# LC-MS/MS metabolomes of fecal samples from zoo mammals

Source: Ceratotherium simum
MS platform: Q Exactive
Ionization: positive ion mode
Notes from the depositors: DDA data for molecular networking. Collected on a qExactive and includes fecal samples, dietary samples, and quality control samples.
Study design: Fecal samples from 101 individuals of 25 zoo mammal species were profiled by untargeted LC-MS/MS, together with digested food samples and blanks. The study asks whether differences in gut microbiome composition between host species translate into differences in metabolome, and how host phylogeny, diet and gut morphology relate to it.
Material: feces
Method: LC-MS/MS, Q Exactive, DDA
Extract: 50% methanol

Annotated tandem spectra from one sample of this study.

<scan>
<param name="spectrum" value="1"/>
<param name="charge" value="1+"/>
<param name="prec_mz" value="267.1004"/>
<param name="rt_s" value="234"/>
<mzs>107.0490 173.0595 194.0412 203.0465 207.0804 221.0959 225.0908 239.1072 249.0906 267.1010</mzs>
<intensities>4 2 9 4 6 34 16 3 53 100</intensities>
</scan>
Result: The ion is C17H15O3+.
Fragment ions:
  267.1010 = C17H15O3+ (precursor)
  249.0906 = C17H13O2+ (loss of H2O)
  239.1072 = C16H15O2+ (loss of CO)
  225.0908 = C15H13O2+ (loss of C2H2O)
  221.0959 = C16H13O+ (loss of CH2O2)
  207.0804 = C15H11O+ (loss of C2H4O2)
  173.0595 = C11H9O2+ (loss of C6H6O)
  107.0490 = C7H7O+

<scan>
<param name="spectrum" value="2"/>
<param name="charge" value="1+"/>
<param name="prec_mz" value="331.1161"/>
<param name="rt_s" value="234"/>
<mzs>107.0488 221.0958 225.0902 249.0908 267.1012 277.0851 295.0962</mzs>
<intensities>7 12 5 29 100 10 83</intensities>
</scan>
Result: Likely formula C18H18O6 ([M+H]+, ion C18H19O6+).
Possible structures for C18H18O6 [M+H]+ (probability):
  O=C(O)CCc1ccc(O)c(-c2cc(CCC(=O)O)ccc2O)c1 (26%)
  O=C(O)CCc1ccc(Oc2cc(CCC(=O)O)ccc2O)cc1 (8%)
  other (66%)
Fragment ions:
  295.0962 = C18H15O4+ (loss of 2 H2O)
  277.0851 = C18H13O3+ (loss of 3 H2O)
  267.1012 = C17H15O3+ (loss of CH2O2 + H2O)
  249.0908 = C17H13O2+ (loss of CH6O4)
  225.0902 = C15H13O2+
  221.0958 = C16H13O+
  107.0488 = C7H7O+

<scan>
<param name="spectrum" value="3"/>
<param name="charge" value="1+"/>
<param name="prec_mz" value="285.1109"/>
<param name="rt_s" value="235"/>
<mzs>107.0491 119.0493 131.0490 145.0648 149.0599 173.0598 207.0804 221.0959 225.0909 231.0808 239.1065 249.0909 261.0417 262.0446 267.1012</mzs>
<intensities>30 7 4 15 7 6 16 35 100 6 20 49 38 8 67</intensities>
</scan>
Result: The ion is C17H17O4+.
Fragment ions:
  267.1012 = C17H15O3+ (loss of H2O)
  249.0909 = C17H13O2+ (loss of 2 H2O)
  239.1065 = C16H15O2+ (loss of CH2O2)
  231.0808 = C17H11O+ (loss of 3 H2O)
  225.0909 = C15H13O2+ (loss of C2H4O2)
  221.0959 = C16H13O+ (loss of CH2O2 + H2O)
  207.0804 = C15H11O+ (loss of C2H6O3)
  173.0598 = C11H9O2+
  149.0599 = C9H9O2+
  145.0648 = C10H9O+
  131.0490 = C9H7O+
  119.0493 = C8H7O+
  107.0491 = C7H7O+

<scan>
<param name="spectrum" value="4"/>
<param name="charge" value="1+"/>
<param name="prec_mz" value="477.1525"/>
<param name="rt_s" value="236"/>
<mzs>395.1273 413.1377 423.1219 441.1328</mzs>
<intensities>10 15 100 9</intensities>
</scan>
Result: The ion is C27H25O8+.
Fragment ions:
  441.1328 = C27H21O6+ (loss of 2 H2O)
  423.1219 = C27H19O5+ (loss of 3 H2O)
  413.1377 = C26H21O5+ (loss of CH2O2 + H2O)
  395.1273 = C26H19O4+ (loss of CH6O4)

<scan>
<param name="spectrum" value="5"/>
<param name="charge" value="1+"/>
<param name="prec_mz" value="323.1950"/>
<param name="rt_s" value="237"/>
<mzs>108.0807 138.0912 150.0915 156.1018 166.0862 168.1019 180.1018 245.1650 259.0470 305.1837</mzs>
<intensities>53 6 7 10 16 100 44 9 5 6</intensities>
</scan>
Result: Ion formula probably C17H27N2O4+.
Fragment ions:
  245.1650 = C15H21N2O+ (loss of C2H6O3)
  180.1018 = C10H14NO2+
  168.1019 = C9H14NO2+
  166.0862 = C9H12NO2+
  156.1018 = C8H14NO2+
  150.0915 = C9H12NO+
  138.0912 = C8H12NO+
  108.0807 = C7H10N+

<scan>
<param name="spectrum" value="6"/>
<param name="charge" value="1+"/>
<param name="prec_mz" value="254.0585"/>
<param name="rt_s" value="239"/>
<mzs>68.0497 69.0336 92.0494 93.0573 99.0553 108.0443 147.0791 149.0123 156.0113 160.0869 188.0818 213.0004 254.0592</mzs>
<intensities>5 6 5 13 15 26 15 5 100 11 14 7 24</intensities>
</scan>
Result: Likely formula C10H11N3O3S ([M+H]+, ion C10H12N3O3S+).
Fragment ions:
  254.0592 = C10H12N3O3S+ (precursor)
  188.0818 = C10H10N3O+ (loss of H2O2S)
  160.0869 = C9H10N3+ (loss of CH2O3S)
  156.0113 = C6H6NO2S+ (loss of C4H6N2O)
  147.0791 = C8H9N3+•
  108.0443 = C6H6NO+
  99.0553 = C4H7N2O+
  93.0573 = C6H7N+•
  92.0494 = C6H6N+
  69.0336 = C4H5O+
  68.0497 = C4H6N+

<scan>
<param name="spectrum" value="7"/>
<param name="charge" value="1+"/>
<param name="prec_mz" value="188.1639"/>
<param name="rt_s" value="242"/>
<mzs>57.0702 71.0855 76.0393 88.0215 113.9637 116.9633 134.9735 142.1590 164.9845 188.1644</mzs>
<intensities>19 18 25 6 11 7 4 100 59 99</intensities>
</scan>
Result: Likely formula C10H21NO2 ([M+H]+, ion C10H22NO2+). Class: Carboxylic acids and derivatives.
Possible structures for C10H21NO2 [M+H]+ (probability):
  2-(octylamino)acetic acid, CCCCCCCCNCC(=O)O (24%)
  other (76%)
Fragment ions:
  188.1644 = C10H22NO2+ (precursor)
  142.1590 = C9H20N+ (loss of CH2O2)
  76.0393 = C2H6NO2+
  71.0855 = C5H11+
  57.0702 = C4H9+

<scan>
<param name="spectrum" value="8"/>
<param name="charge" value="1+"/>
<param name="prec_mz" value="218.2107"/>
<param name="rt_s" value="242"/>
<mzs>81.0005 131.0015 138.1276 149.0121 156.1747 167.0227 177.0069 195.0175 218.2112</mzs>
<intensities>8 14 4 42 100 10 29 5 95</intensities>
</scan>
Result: Likely formula C12H27NO2 ([M+H]+, ion C12H28NO2+). Class: Organonitrogen compounds.
Possible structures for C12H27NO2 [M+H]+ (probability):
  2-[2-(octylamino)ethoxy]ethanol, CCCCCCCCNCCOCCO (29%)
  other (71%)
Fragment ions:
  218.2112 = C12H28NO2+ (precursor)
  156.1747 = C10H22N+ (loss of C2H6O2)
  138.1276 = C9H16N+ (loss of C3H12O2)

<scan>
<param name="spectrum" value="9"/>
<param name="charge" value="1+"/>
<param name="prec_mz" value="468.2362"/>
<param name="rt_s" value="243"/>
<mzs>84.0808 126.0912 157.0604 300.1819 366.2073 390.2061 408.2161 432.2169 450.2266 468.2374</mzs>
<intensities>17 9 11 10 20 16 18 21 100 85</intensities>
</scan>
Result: The ion is C27H34NO6+.
Fragment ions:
  468.2374 = C27H34NO6+ (precursor)
  450.2266 = C27H32NO5+ (loss of H2O)
  432.2169 = C27H30NO4+ (loss of 2 H2O)
  408.2161 = C25H30NO4+ (loss of C2H4O2)
  390.2061 = C25H28NO3+ (loss of C2H6O3)
  366.2073 = C23H28NO3+
  126.0912 = C7H12NO+
  84.0808 = C5H10N+

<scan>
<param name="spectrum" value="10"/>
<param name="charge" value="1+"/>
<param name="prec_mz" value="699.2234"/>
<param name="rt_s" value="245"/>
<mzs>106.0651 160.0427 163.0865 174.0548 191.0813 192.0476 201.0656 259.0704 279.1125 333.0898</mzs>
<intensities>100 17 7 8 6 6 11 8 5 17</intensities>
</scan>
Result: The ion is C32H39N6O8S2+. Class: Peptidomimetics.
Fragment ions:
  192.0476 = C10H10NOS+
  191.0813 = C10H11N2O2+
  174.0548 = C10H8NO2+
  163.0865 = C9H11N2O+
  160.0427 = C6H10NO2S+
  106.0651 = C7H8N+

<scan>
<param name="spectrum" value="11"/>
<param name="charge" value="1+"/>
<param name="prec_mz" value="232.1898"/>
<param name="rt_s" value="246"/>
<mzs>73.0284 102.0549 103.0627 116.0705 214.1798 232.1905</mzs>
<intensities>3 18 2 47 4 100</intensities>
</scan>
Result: Likely formula C12H25NO3 ([M+H]+, ion C12H26NO3+).
Fragment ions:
  232.1905 = C12H26NO3+ (precursor)
  214.1798 = C12H24NO2+ (loss of H2O)
  116.0705 = C5H10NO2+
  102.0549 = C4H8NO2+
  73.0284 = C3H5O2+

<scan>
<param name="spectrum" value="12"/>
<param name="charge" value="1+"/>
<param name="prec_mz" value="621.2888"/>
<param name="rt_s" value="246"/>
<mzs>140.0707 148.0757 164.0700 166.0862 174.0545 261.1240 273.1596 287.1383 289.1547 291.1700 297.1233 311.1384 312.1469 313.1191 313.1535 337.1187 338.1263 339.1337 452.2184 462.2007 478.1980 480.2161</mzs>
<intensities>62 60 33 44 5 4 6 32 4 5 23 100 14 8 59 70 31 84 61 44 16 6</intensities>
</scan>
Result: Likely formula C33H40N4O8 ([M+H]+, ion C33H41N4O8+). Class: Tetrapyrroles and derivatives.
Fragment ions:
  480.2161 = C31H30NO4+
  478.1980 = C26H28N3O6+
  462.2007 = C26H28N3O5+
  452.2184 = C25H30N3O5+
  339.1337 = C19H19N2O4+
  338.1263 = C19H18N2O4+•
  337.1187 = C19H17N2O4+
  313.1191 = C17H17N2O4+
  312.1469 = C18H20N2O3+•
  311.1384 = C18H19N2O3+
  297.1233 = C17H17N2O3+
  291.1700 = C16H23N2O3+
  289.1547 = C16H21N2O3+
  287.1383 = C16H19N2O3+
  273.1596 = C16H21N2O2+
  261.1240 = C14H17N2O3+
  174.0545 = C10H8NO2+
  166.0862 = C9H12NO2+
  164.0700 = C9H10NO2+
  148.0757 = C9H10NO+
  140.0707 = C7H10NO2+

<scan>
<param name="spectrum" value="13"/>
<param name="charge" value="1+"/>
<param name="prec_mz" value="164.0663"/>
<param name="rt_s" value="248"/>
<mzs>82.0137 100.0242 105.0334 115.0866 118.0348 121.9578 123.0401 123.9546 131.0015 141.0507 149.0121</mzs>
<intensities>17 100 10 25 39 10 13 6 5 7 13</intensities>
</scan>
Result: Unassigned.

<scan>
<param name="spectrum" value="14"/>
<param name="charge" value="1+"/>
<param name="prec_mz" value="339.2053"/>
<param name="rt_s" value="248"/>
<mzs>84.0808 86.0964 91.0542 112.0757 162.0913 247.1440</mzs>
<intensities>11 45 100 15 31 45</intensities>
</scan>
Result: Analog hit: Denatonium | CC[N+](CC)(CC(=O)Nc1c(C)cccc1C)Cc1ccccc1 | [M]+ | delta +13.9793 | +O -H2. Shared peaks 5, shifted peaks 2. Ion formula C21H27N2O2+. Likely change: CH2 oxidized to a carbonyl. The scaffold is a hypothesis.
Fragment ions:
  247.1440 = C14H19N2O2+ (loss of C7H8)
  162.0913 = C10H12NO+
  112.0757 = C6H10NO+
  91.0542 = C7H7+
  86.0964 = C5H12N+
  84.0808 = C5H10N+

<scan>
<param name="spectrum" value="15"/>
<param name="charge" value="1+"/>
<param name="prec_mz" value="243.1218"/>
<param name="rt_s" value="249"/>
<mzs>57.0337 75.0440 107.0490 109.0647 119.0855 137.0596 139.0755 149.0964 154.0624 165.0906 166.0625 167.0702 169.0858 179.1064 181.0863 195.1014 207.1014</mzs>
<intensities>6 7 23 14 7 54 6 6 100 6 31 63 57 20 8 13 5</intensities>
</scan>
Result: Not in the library, but it fragments like Guaifenesin (COc1ccccc1OCC(O)CO) offset by +44.0262 = +C2H4O. 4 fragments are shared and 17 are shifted. So [M+H]+ of C12H18O5. The link is tentative.
Fragment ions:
  207.1014 = C12H15O3+ (loss of 2 H2O)
  195.1014 = C11H15O3+ (loss of CH4O2)
  181.0863 = C10H13O3+ (loss of C2H6O2)
  179.1064 = C11H15O2+ (loss of CH2O2 + H2O)
  169.0858 = C9H13O3+ (loss of C3H6O2)
  167.0702 = C9H11O3+ (loss of C3H8O2)
  166.0625 = C9H10O3+•
  165.0906 = C10H13O2+ (loss of C2H6O3)
  154.0624 = C8H10O3+•
  149.0964 = C10H13O+ (loss of C2H6O4)
  139.0755 = C8H11O2+
  137.0596 = C8H9O2+
  109.0647 = C7H9O+
  107.0490 = C7H7O+
  75.0440 = C3H7O2+
  57.0337 = C3H5O+

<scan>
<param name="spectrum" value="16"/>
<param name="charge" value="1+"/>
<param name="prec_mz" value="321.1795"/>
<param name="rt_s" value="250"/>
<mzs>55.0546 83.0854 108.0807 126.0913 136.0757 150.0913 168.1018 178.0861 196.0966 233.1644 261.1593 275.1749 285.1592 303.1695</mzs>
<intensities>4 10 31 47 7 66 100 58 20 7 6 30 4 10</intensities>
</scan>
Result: Likely formula C17H24N2O4 ([M+H]+, ion C17H25N2O4+).
Fragment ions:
  303.1695 = C17H23N2O3+ (loss of H2O)
  285.1592 = C17H21N2O2+ (loss of 2 H2O)
  275.1749 = C16H23N2O2+ (loss of CH2O2)
  261.1593 = C15H21N2O2+ (loss of C2H4O2)
  233.1644 = C14H21N2O+ (loss of C3H4O3)
  196.0966 = C10H14NO3+
  178.0861 = C10H12NO2+
  168.1018 = C9H14NO2+
  150.0913 = C9H12NO+
  136.0757 = C8H10NO+
  126.0913 = C7H12NO+
  108.0807 = C7H10N+
  83.0854 = C6H11+
  55.0546 = C4H7+

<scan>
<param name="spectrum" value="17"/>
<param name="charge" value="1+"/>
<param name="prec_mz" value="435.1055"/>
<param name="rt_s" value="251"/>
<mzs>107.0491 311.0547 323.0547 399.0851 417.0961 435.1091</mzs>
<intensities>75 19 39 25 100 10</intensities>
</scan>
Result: The ion is C24H19O8+.
Fragment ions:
  435.1091 = C24H19O8+ (precursor)
  417.0961 = C24H17O7+ (loss of H2O)
  399.0851 = C24H15O6+ (loss of 2 H2O)
  323.0547 = C18H11O6+
  311.0547 = C17H11O6+
  107.0491 = C7H7O+

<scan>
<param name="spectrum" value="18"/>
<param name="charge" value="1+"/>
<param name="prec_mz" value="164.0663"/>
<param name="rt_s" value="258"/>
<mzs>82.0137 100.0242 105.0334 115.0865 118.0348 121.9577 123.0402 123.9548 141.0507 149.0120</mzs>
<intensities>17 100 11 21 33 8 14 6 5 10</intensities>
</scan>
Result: No annotation.
